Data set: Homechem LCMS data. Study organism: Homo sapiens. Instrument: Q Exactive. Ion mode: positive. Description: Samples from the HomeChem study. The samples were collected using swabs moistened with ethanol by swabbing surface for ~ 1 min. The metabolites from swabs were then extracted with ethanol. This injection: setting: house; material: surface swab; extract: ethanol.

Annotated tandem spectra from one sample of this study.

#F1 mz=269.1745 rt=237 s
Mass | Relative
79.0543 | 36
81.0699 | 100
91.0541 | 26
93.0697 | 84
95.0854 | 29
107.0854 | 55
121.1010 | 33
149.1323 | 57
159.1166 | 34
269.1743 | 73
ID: Composition C15H25O4+; not identified further. Estimated probability 1.00.
Peak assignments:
79.0543: C6H7+ (C9H18O4 lost)
81.0699: C6H9+ (C9H16O4 lost)
91.0541: C7H7+ (C8H18O4 lost)
93.0697: C7H9+ (C8H16O4 lost)
95.0854: C7H11+ (C8H14O4 lost)
107.0854: C8H11+ (C7H14O4 lost)
149.1323: C11H17+ (C4H8O4 lost)
159.1166: C12H15+ (C3H10O4 lost)
269.1743: precursor

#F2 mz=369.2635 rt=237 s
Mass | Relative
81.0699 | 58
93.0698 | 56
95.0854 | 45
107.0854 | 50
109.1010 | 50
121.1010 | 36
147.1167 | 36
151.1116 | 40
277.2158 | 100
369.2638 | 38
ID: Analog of MG 18:2; mass difference +13.9793, +O -H2. Formula C21H36O5, [M+H]+. The scaffold is a hypothesis.
Peak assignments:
81.0699: C6H9+
93.0698: C7H9+
95.0854: C7H11+
107.0854: C8H11+
109.1010: C8H13+
147.1167: C11H15+
151.1116: C10H15O+
277.2158: C18H29O2+ (C3H8O3 lost)
369.2638: precursor

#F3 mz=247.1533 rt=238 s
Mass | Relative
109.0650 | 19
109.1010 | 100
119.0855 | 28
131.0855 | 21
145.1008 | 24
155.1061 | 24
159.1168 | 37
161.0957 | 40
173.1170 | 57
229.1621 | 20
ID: Likely formula C12H22O5 ([M+H]+, ion C12H23O5+). Estimated probability 0.94.
Peak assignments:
109.0650: C7H9O+ (C5H14O4 lost)
109.1010: C8H13+ (C4H10O5 lost)
119.0855: C9H11+ (C3H12O5 lost)
131.0855: C10H11+ (C2H12O5 lost)
145.1008: C11H13+ (CH10O5 lost)
155.1061: C9H15O2+ (C3H8O3 lost)
161.0957: C11H13O+ (CH10O4 lost)
173.1170: C9H17O3+ (C3H6O2 lost)

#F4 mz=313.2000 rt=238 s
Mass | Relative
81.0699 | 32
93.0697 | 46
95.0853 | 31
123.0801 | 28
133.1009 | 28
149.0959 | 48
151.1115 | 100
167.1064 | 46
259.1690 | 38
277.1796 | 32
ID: Composition C17H29O5+; not identified further. Estimated probability 0.97.
Peak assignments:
81.0699: C6H9+
93.0697: C7H9+
95.0853: C7H11+
149.0959: C10H13O+ (C7H16O4 lost)
151.1115: C10H15O+ (C7H14O4 lost)
167.1064: C10H15O2+ (C7H14O3 lost)
259.1690: C17H23O2+ (3 H2O lost)
277.1796: C17H25O3+ (2 H2O lost)

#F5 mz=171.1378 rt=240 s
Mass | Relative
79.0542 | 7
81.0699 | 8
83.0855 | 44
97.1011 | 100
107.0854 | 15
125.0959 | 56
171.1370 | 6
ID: Composition C10H19O2+; not identified further. Class: Fatty Acyls. Estimated probability 1.00.
Peak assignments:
79.0542: C6H7+ (C4H12O2 lost)
81.0699: C6H9+ (C4H10O2 lost)
83.0855: C6H11+ (C4H8O2 lost)
97.1011: C7H13+ (C3H6O2 lost)
107.0854: C8H11+ (C2H8O2 lost)
171.1370: precursor

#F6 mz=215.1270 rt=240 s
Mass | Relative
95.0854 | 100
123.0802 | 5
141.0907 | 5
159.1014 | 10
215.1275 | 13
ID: Likely formula C11H18O4 ([M+H]+, ion C11H19O4+). Estimated probability 0.90.
Peak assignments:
95.0854: C7H11+ (C4H8O4 lost)
141.0907: C8H13O2+ (C3H6O2 lost)
159.1014: C8H15O3+ (C3H4O lost)
215.1275: precursor

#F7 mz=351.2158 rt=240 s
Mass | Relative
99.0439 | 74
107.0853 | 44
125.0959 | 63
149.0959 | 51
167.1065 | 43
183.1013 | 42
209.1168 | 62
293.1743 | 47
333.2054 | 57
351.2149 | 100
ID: Composition C20H31O5+; not identified further. Estimated probability 1.00.
Peak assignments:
99.0439: C5H7O2+
107.0853: C8H11+
149.0959: C10H13O+
167.1065: C10H15O2+ (C10H16O3 lost)
183.1013: C10H15O3+ (C10H16O2 lost)
209.1168: C12H17O3+ (C8H14O2 lost)
293.1743: C17H25O4+ (C3H6O lost)
333.2054: C20H29O4+ (H2O lost)
351.2149: precursor

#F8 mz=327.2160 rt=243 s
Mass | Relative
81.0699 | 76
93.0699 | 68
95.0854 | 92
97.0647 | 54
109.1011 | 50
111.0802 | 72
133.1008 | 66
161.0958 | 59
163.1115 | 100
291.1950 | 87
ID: Likely formula C18H30O5 ([M+H]+, ion C18H31O5+). Estimated probability 0.80.
Peak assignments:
81.0699: C6H9+
93.0699: C7H9+
95.0854: C7H11+
97.0647: C6H9O+
109.1011: C8H13+
111.0802: C7H11O+
161.0958: C11H13O+ (C7H18O4 lost)
163.1115: C11H15O+ (C7H16O4 lost)
291.1950: C18H27O3+ (2 H2O lost)

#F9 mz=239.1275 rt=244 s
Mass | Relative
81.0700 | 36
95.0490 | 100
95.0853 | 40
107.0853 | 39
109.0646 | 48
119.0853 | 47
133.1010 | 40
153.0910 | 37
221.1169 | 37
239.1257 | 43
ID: Composition C13H19O4+; not identified further. Estimated probability 0.98.
Peak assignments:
81.0700: C6H9+ (C7H10O4 lost)
95.0490: C6H7O+ (C7H12O3 lost)
95.0853: C7H11+ (C6H8O4 lost)
107.0853: C8H11+ (C5H8O4 lost)
109.0646: C7H9O+ (C6H10O3 lost)
119.0853: C9H11+ (C4H8O4 lost)
153.0910: C9H13O2+ (C4H6O2 lost)
221.1169: C13H17O3+ (H2O lost)
239.1257: precursor

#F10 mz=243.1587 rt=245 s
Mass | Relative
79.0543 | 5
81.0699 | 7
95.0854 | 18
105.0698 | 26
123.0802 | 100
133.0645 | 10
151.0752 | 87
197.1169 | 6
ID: Likely formula C13H22O4 ([M+H]+, ion C13H23O4+). Estimated probability 0.92.
Peak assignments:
79.0543: C6H7+ (C7H16O4 lost)
81.0699: C6H9+ (C7H14O4 lost)
95.0854: C7H11+ (C6H12O4 lost)
105.0698: C8H9+ (C5H14O4 lost)
133.0645: C9H9O+ (C4H14O3 lost)
197.1169: C11H17O3+ (C2H6O lost)

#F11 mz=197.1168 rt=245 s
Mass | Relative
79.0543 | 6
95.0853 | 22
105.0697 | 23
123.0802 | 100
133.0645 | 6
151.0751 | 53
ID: Composition C11H17O3+; not identified further. Estimated probability 1.00.
Peak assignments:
79.0543: C6H7+ (C5H10O3 lost)
95.0853: C7H11+ (C4H6O3 lost)
105.0697: C8H9+ (C3H8O3 lost)
133.0645: C9H9O+ (C2H8O2 lost)
151.0751: C9H11O2+ (C2H6O lost)

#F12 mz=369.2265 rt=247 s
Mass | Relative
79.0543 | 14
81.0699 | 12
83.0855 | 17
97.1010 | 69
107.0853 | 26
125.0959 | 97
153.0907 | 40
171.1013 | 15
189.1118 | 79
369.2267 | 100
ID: Composition C20H33O6+; not identified further. Estimated probability 1.00.
Peak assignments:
79.0543: C6H7+
81.0699: C6H9+
83.0855: C6H11+
97.1010: C7H13+
107.0853: C8H11+
153.0907: C9H13O2+
171.1013: C9H15O3+ (C11H18O3 lost)
189.1118: C9H17O4+ (C11H16O2 lost)
369.2267: precursor

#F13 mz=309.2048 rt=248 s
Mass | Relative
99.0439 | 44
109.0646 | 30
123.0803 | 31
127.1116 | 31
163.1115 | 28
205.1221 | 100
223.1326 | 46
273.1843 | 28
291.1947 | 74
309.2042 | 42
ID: Composition C18H29O4+; not identified further. Estimated probability 0.99.
Peak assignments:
99.0439: C5H7O2+
109.0646: C7H9O+
127.1116: C8H15O+ (C10H14O3 lost)
163.1115: C11H15O+ (C7H14O3 lost)
205.1221: C13H17O2+ (C5H12O2 lost)
223.1326: C13H19O3+ (C5H10O lost)
273.1843: C18H25O2+ (2 H2O lost)
291.1947: C18H27O3+ (H2O lost)
309.2042: precursor

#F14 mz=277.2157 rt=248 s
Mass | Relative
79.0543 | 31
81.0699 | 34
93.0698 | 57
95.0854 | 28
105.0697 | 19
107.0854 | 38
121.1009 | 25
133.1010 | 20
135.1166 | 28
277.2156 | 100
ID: Composition C18H29O2+; not identified further. Estimated probability 1.00.
Peak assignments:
79.0543: C6H7+ (C12H22O2 lost)
81.0699: C6H9+ (C12H20O2 lost)
93.0698: C7H9+ (C11H20O2 lost)
95.0854: C7H11+ (C11H18O2 lost)
105.0697: C8H9+ (C10H20O2 lost)
107.0854: C8H11+ (C10H18O2 lost)
135.1166: C10H15+ (C8H14O2 lost)
277.2156: precursor

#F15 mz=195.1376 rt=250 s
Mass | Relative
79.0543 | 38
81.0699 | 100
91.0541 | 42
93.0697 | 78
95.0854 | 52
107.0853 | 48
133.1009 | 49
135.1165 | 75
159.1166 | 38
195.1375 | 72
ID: Composition C12H19O2+; not identified further. Estimated probability 1.00.
Peak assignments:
79.0543: C6H7+ (C6H12O2 lost)
81.0699: C6H9+ (C6H10O2 lost)
91.0541: C7H7+ (C5H12O2 lost)
93.0697: C7H9+ (C5H10O2 lost)
95.0854: C7H11+ (C5H8O2 lost)
107.0853: C8H11+ (C4H8O2 lost)
135.1165: C10H15+ (C2H4O2 lost)
159.1166: C12H15+ (2 H2O lost)
195.1375: precursor

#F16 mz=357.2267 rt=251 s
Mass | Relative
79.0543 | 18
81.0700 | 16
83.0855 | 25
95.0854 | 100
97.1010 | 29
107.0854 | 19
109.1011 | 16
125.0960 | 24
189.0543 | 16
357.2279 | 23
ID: Likely formula C19H32O6 ([M+H]+, ion C19H33O6+). Estimated probability 0.78.
Peak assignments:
79.0543: C6H7+
81.0700: C6H9+
83.0855: C6H11+
95.0854: C7H11+
97.1010: C7H13+
107.0854: C8H11+
109.1011: C8H13+
189.0543: C11H9O3+ (C8H24O3 lost)
357.2279: precursor

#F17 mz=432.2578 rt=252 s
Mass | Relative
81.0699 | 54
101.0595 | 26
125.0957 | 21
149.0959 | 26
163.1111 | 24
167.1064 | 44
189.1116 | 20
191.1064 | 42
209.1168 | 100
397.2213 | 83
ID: Likely formula C21H34O8 ([M+NH4]+, ion C21H38NO8+). Estimated probability 0.99.
Peak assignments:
81.0699: C6H9+
101.0595: C5H9O2+
149.0959: C10H13O+
163.1111: C11H15O+
167.1064: C10H15O2+
189.1116: C9H17O4+
191.1064: C12H15O2+
209.1168: C12H17O3+
397.2213: C21H33O7+ (H2O + NH3 lost)

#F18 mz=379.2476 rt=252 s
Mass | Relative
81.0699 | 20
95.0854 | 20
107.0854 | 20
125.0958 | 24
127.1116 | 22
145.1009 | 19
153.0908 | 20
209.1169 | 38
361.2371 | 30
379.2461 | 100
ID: Ion formula probably C22H35O5+. Estimated probability 0.81.
Peak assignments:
81.0699: C6H9+
95.0854: C7H11+
107.0854: C8H11+
127.1116: C8H15O+
145.1009: C11H13+
153.0908: C9H13O2+
209.1169: C12H17O3+ (C10H18O2 lost)
361.2371: C22H33O4+ (H2O lost)
379.2461: precursor

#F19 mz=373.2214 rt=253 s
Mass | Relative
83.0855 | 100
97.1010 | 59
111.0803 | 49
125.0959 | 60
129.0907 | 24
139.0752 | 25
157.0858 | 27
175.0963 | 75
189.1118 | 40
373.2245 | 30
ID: Ion formula probably C19H33O7+. Another ion of the same compound would help confirm this. Estimated probability 0.74.
Peak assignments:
83.0855: C6H11+
97.1010: C7H13+
111.0803: C7H11O+
129.0907: C7H13O2+
139.0752: C8H11O2+
157.0858: C8H13O3+
175.0963: C8H15O4+ (C11H18O3 lost)
189.1118: C9H17O4+ (C10H16O3 lost)
373.2245: precursor

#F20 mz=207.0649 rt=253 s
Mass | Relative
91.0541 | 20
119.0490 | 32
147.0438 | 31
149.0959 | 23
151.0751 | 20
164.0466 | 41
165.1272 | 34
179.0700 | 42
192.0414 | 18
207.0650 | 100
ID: Likely formula C11H10O4 ([M+H]+, ion C11H11O4+). Estimated probability 0.91.
Peak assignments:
91.0541: C7H7+ (C4H4O4 lost)
119.0490: C8H7O+ (C3H4O3 lost)
147.0438: C9H7O2+ (C2H4O2 lost)
151.0751: C9H11O2+ (C2O2 lost)
164.0466: C9H8O3+•
179.0700: C10H11O3+ (CO lost)
192.0414: C10H8O4+•
207.0650: precursor

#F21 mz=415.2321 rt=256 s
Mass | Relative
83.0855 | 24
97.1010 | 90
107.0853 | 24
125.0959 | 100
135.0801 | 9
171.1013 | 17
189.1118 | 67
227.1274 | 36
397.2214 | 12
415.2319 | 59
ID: Composition C21H35O8+; not identified further. Estimated probability 0.94.
Peak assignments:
83.0855: C6H11+
97.1010: C7H13+
107.0853: C8H11+
171.1013: C9H15O3+
189.1118: C9H17O4+
227.1274: C12H19O4+ (C9H16O4 lost)
397.2214: C21H33O7+ (H2O lost)
415.2319: precursor

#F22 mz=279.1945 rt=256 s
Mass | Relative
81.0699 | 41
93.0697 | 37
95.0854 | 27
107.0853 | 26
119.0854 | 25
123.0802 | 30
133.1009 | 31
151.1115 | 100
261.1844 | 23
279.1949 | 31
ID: Composition C17H27O3+; not identified further. Estimated probability 1.00.
Peak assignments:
81.0699: C6H9+ (C11H18O3 lost)
93.0697: C7H9+ (C10H18O3 lost)
95.0854: C7H11+ (C10H16O3 lost)
107.0853: C8H11+ (C9H16O3 lost)
119.0854: C9H11+ (C8H16O3 lost)
151.1115: C10H15O+ (C7H12O2 lost)
261.1844: C17H25O2+ (H2O lost)
279.1949: precursor

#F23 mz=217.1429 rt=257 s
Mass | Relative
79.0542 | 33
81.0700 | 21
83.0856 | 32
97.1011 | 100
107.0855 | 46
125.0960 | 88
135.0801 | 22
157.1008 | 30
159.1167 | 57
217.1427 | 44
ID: Likely formula C11H20O4 ([M+H]+, ion C11H21O4+). Estimated probability 0.91.
Peak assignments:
79.0542: C6H7+ (C5H14O4 lost)
81.0700: C6H9+ (C5H12O4 lost)
83.0856: C6H11+ (C5H10O4 lost)
97.1011: C7H13+ (C4H8O4 lost)
107.0855: C8H11+ (C3H10O4 lost)
217.1427: precursor

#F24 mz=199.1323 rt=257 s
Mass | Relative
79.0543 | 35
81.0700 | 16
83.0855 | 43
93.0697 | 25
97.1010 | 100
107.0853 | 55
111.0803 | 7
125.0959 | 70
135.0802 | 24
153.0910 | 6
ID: Composition C11H19O3+; not identified further. Estimated probability 1.00.
Candidates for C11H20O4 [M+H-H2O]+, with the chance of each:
azelaic acid monoethyl ester, CCOC(=O)CCCCCCCC(=O)O (30%)
other (70%)
Peak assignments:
79.0543: C6H7+ (C5H12O3 lost)
81.0700: C6H9+ (C5H10O3 lost)
83.0855: C6H11+ (C5H8O3 lost)
93.0697: C7H9+ (C4H10O3 lost)
97.1010: C7H13+ (C4H6O3 lost)
107.0853: C8H11+ (C3H8O3 lost)
111.0803: C7H11O+ (C4H8O2 lost)
153.0910: C9H13O2+ (C2H6O lost)

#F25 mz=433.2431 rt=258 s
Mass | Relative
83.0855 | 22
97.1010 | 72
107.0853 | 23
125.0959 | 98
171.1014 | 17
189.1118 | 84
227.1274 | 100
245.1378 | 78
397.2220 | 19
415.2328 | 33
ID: Ion formula probably C21H37O9+.
Peak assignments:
83.0855: C6H11+
97.1010: C7H13+
107.0853: C8H11+
171.1014: C9H15O3+
189.1118: C9H17O4+
227.1274: C12H19O4+
245.1378: C12H21O5+ (C9H16O4 lost)
397.2220: C21H33O7+ (2 H2O lost)
415.2328: C21H35O8+ (H2O lost)

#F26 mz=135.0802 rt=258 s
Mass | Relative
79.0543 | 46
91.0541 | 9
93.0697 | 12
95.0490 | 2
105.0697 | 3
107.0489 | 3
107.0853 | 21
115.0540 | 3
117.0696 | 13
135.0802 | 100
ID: Composition C9H11O+; not identified further. Estimated probability 1.00. May be an in-source fragment of F23.
Peak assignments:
79.0543: C6H7+ (C3H4O lost)
91.0541: C7H7+ (C2H4O lost)
93.0697: C7H9+ (C2H2O lost)
95.0490: C6H7O+ (C3H4 lost)
105.0697: C8H9+ (CH2O lost)
107.0489: C7H7O+ (C2H4 lost)
107.0853: C8H11+ (CO lost)
117.0696: C9H9+ (H2O lost)

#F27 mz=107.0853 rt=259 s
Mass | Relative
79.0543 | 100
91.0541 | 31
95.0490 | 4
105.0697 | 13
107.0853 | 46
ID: Composition C8H11+; not identified further. Estimated probability 1.00.
Peak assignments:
79.0543: C6H7+ (C2H4 lost)
91.0541: C7H7+ (CH4 lost)
107.0853: precursor

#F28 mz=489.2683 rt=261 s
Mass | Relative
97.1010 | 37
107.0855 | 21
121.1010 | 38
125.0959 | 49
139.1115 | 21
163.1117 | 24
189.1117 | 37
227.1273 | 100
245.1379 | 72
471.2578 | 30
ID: Composition C24H41O10+; not identified further. Estimated probability 0.98.
Peak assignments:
97.1010: C7H13+
107.0855: C8H11+
139.1115: C9H15O+
163.1117: C11H15O+
189.1117: C9H17O4+
227.1273: C12H19O4+
245.1379: C12H21O5+
471.2578: C24H39O9+ (H2O lost)

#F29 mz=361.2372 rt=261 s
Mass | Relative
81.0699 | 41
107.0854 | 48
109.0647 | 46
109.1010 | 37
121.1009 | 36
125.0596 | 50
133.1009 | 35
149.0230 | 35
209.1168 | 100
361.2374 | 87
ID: Composition C22H33O4+; not identified further. Estimated probability 1.00.
Peak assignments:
81.0699: C6H9+
107.0854: C8H11+
109.0647: C7H9O+
109.1010: C8H13+
125.0596: C7H9O2+
149.0230: C8H5O3+
209.1168: C12H17O3+ (C10H16O lost)
361.2374: precursor

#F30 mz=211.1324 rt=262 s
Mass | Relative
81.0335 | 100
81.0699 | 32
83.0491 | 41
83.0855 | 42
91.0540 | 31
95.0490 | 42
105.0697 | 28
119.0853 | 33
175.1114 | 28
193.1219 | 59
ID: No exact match. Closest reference: Brassylic acid, O=C(O)CCCCCCCCCCCC(=O)O ([M+H-H2O]+ 227.1642), shifted by -16.0313 (-CH4). That gives C12H19O3+. Treat the relationship as a lead only.
Peak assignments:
81.0335: C5H5O+ (C7H14O2 lost)
81.0699: C6H9+ (C6H10O3 lost)
83.0491: C5H7O+ (C7H12O2 lost)
83.0855: C6H11+ (C6H8O3 lost)
91.0540: C7H7+ (C5H12O3 lost)
95.0490: C6H7O+ (C6H12O2 lost)
105.0697: C8H9+ (C4H10O3 lost)
119.0853: C9H11+ (C3H8O3 lost)
175.1114: C12H15O+ (2 H2O lost)
193.1219: C12H17O2+ (H2O lost)
